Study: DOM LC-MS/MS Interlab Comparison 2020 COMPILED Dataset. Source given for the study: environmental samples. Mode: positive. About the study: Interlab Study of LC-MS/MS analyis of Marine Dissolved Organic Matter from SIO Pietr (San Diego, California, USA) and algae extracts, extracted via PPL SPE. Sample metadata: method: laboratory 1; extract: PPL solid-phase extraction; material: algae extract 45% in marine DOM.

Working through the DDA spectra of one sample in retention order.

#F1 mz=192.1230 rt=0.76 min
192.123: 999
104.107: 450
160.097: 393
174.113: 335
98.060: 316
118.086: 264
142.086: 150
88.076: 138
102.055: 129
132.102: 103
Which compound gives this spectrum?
Likely formula C8H17NO4 ([M+H]+, ion C8H18NO4+). Confidence 0.91.

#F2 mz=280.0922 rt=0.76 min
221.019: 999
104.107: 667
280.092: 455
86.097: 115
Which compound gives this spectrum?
Best structure, with high confidence: Glycero-3-phosphocholine, C[N+](C)(C)CCOP(=O)([O-])OCC(O)CO (C8H20NO6P, [M+Na]+). Class: Glycerophospholipids. Confidence 0.98.
Candidates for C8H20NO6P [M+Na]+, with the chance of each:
Glycero-3-phosphocholine, C[N+](C)(C)CCOP(=O)([O-])OCC(O)CO 0.98
not listed 0.02

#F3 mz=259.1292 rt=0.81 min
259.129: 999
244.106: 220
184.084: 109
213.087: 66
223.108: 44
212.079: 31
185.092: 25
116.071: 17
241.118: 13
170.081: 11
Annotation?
Assigned ions: 223.108 C11H15N2O3+, 213.087 C9H13N2O4+, 185.092 C8H13N2O3+. Likely formula C11H18N2O5 ([M+H]+, ion C11H19N2O5+). Confidence 1.00.
Candidates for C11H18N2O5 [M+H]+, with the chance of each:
aplysiapalythine C, CN=C1CC(O)(CO)CC(NCC(=O)O)=C1OC 0.29
COC1=C(NC=C(O)CO)CC(O)(CO)CC1=N (in silico) 0.06
not listed 0.65

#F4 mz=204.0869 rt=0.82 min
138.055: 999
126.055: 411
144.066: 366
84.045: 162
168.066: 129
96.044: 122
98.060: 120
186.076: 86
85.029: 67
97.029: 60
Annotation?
Peaks explained: 144.066 C6H10NO3+, 138.055 C7H8NO2+, 126.055 C6H8NO2+, 84.045 C4H6NO+. The ion is C8H14NO5+. Class: Organooxygen compounds. May be an in-source fragment. Confidence 1.00.

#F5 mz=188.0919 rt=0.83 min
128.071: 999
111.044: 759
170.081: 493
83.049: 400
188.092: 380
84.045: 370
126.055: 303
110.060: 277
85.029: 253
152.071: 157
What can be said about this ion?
Main product ions: 170.081 C8H12NO3+, 128.071 C6H10NO2+, 111.044 C6H7O2+, 83.049 C5H7O+. The ion is C8H14NO4+. Class: Organooxygen compounds. Confidence 1.00.

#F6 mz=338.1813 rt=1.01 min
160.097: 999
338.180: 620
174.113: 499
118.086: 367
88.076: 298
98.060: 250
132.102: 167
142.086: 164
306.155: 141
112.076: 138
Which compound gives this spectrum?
The ion is C14H28NO8+. Confidence 0.99.

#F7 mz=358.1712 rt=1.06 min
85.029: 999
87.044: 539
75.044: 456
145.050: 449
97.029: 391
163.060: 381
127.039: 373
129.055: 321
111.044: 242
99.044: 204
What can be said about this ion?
Fragments: 87.044 C4H7O2+, 85.029 C4H5O2+. Likely formula C13H24O10 ([M+NH4]+, ion C13H28NO10+). Class: Organooxygen compounds. Confidence 0.99.

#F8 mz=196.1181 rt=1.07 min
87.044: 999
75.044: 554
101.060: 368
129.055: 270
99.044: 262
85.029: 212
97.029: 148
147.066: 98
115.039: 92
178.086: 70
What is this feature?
Fragment formulas: 129.055 C6H9O3+, 101.060 C5H9O2+, 87.044 C4H7O2+, 75.044 C3H7O2+. The ion is C7H18NO5+. Class: Organooxygen compounds. Confidence 1.00.

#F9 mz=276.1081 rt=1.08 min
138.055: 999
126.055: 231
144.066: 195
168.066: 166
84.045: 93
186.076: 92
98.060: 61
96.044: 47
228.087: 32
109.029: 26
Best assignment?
The ion is C11H18NO7+. Class: Organooxygen compounds. Confidence 1.00.

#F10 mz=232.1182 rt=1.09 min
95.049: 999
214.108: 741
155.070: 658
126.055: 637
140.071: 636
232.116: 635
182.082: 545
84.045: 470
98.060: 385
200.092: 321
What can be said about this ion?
The ion is C10H18NO5+. Confidence 1.00.

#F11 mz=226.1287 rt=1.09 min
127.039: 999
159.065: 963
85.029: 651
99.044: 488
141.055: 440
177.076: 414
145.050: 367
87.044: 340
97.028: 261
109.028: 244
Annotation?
Peaks explained: 159.065 C7H11O4+, 127.039 C6H7O3+, 99.044 C5H7O2+, 85.029 C4H5O2+. Likely formula C8H16O6 ([M+NH4]+, ion C8H20NO6+). Class: Organooxygen compounds. Confidence 0.98.

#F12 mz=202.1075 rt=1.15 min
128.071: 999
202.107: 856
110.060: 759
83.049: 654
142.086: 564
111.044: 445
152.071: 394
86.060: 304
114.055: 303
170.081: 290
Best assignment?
Peaks explained: 142.086 C7H12NO2+, 128.071 C6H10NO2+, 110.060 C6H8NO+, 83.049 C5H7O+. The ion is C9H16NO4+. Confidence 1.00.

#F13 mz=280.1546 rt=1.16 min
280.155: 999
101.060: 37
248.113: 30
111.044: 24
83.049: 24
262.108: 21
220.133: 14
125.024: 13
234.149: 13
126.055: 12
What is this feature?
Fragment formulas: 220.133 C13H18NO2+, 111.044 C6H7O2+, 101.060 C5H9O2+, 83.049 C5H7O+. The ion is C15H22NO4+. Confidence 0.99.

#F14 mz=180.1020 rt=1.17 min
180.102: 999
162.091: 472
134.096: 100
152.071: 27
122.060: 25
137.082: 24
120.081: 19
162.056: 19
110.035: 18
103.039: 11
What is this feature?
Likely formula C10H13NO2 ([M+H]+, ion C10H14NO2+). Confidence 0.91.
Candidates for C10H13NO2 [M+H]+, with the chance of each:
fusaric acid, CCCCc1ccc(C(=O)O)nc1 0.10
3-(5-ethyl-2-pyridinyl)propanoic acid, CCc1ccc(CCC(=O)O)nc1 0.04
not listed 0.86

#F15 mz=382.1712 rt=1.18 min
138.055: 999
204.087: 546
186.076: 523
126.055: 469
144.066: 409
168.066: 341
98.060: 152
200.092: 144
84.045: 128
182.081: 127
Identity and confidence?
Likely formula C15H27NO10 ([M+H]+, ion C15H28NO10+). Class: Organooxygen compounds. Confidence 0.98.

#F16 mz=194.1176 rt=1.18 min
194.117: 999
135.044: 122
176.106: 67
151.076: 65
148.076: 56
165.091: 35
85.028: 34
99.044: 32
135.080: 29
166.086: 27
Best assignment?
The ion is C11H16NO2+. Confidence 1.00.
Candidates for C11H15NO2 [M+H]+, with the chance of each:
3,4-Methylenedioxy-N-methylamphetamine (MDMA), CNC(C)Cc1ccc2c(c1)OCO2 0.12
7-methoxy-2-methyl-3,4-dihydro-1H-isoquinolin-6-ol, COc1cc2c(cc1O)CCN(C)C2 0.03
not listed 0.85

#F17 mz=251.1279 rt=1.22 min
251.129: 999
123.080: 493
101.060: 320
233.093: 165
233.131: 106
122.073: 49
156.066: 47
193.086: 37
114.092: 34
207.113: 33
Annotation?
The ion is C14H19O4+. Confidence 0.99.

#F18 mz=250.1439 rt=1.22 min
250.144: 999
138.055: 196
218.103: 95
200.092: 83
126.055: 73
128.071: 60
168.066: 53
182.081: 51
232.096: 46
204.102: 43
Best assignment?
The ion is C14H20NO3+. Confidence 1.00.

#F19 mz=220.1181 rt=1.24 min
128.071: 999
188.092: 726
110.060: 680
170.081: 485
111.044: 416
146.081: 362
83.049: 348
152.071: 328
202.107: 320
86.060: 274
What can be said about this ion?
Likely formula C9H17NO5 ([M+H]+, ion C9H18NO5+). Class: Organooxygen compounds. Confidence 0.98.

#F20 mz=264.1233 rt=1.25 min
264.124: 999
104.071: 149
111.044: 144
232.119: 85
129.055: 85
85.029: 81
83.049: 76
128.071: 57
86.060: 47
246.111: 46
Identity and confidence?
The ion is C14H18NO4+. Confidence 1.00.
